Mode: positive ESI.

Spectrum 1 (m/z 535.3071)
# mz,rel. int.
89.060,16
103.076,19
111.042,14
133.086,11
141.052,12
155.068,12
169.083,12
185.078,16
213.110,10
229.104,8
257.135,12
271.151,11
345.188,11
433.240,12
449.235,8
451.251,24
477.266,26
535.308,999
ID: Ion C24H48NaO11+, likely [M+Na]+ of C24H48O11; structure open. Likely class: Organooxygen compounds. Estimated probability 1.00. Retention 3.8 min.
Assigned peaks: 535.308 = precursor; 345.188 = C15H30NaO7+; 229.104 = C9H18NaO5+; 213.110 = C9H18NaO4+; 185.078 = C7H14NaO4+; 169.083 = C7H14NaO3+; 141.052 = C5H10NaO3+; 111.042 = C4H8NaO2+; 103.076 = C5H11O2+; 89.060 = C4H9O2+
Candidates for C24H48O11 [M+Na]+, with the chance of each: C=CCOCCOCCOCCOCCOCCOCCOCCOCCOCCOCCOC: 0.18; something else: 0.82

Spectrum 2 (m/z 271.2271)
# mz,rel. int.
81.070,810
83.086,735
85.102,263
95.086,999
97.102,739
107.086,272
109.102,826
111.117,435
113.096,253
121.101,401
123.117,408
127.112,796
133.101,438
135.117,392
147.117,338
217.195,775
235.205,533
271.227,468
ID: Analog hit: 12-Hydroxy lauric acid | O=C(O)CCCCCCCCCCCO | [M+H]+ | delta +54.0470 | +C4H6. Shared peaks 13, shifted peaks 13. Ion C16H31O3+, neutral C16H30O3. The link is tentative. Retention 6.4 min.
Assigned peaks: 271.227 = precursor; 235.205 = C16H27O+; 217.195 = C16H25+; 147.117 = C11H15+; 135.117 = C10H15+; 127.112 = C8H15O+; 123.117 = C9H15+; 121.101 = C9H13+; 113.096 = C7H13O+; 111.117 = C8H15+; 109.102 = C8H13+; 107.086 = C8H11+; 97.102 = C7H13+; 95.086 = C7H11+; 85.102 = C6H13+; 83.086 = C6H11+; 81.070 = C6H9+

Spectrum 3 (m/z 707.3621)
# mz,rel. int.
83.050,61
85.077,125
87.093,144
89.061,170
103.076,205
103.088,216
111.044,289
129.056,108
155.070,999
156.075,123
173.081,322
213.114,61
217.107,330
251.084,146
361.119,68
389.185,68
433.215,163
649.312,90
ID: Composition C32H55N2O15+; not identified further. This ion alone may not settle the call. Estimated probability 0.92. Retention 5.1 min.
Assigned peaks: 649.312 = C30H49O15+; 361.119 = C21H17N2O4+; 217.107 = C10H17O5+; 213.114 = C11H17O4+; 173.081 = C8H13O4+; 129.056 = C6H9O3+; 111.044 = C6H7O2+; 103.088 = C4H11N2O+; 103.076 = C5H11O2+; 89.061 = C4H9O2+; 87.093 = C4H11N2+; 85.077 = C4H9N2+; 83.050 = C5H7O+

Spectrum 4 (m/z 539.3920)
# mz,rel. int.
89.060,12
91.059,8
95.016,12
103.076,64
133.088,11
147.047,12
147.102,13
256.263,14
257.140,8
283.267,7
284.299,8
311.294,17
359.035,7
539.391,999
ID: Ion C29H56NaO7+, likely [M+Na]+ of C29H56O7; structure open. Likely class: Fatty Acyls. This ion alone may not settle the call. Estimated probability 0.91. Retention 8.9 min.
Assigned peaks: 539.391 = precursor; 311.294 = C20H39O2+; 257.140 = C13H21O5+; 147.102 = C7H15O3+; 103.076 = C5H11O2+

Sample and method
Organism or sample type: Homo sapiens
Instrument: Q Exactive
Preparation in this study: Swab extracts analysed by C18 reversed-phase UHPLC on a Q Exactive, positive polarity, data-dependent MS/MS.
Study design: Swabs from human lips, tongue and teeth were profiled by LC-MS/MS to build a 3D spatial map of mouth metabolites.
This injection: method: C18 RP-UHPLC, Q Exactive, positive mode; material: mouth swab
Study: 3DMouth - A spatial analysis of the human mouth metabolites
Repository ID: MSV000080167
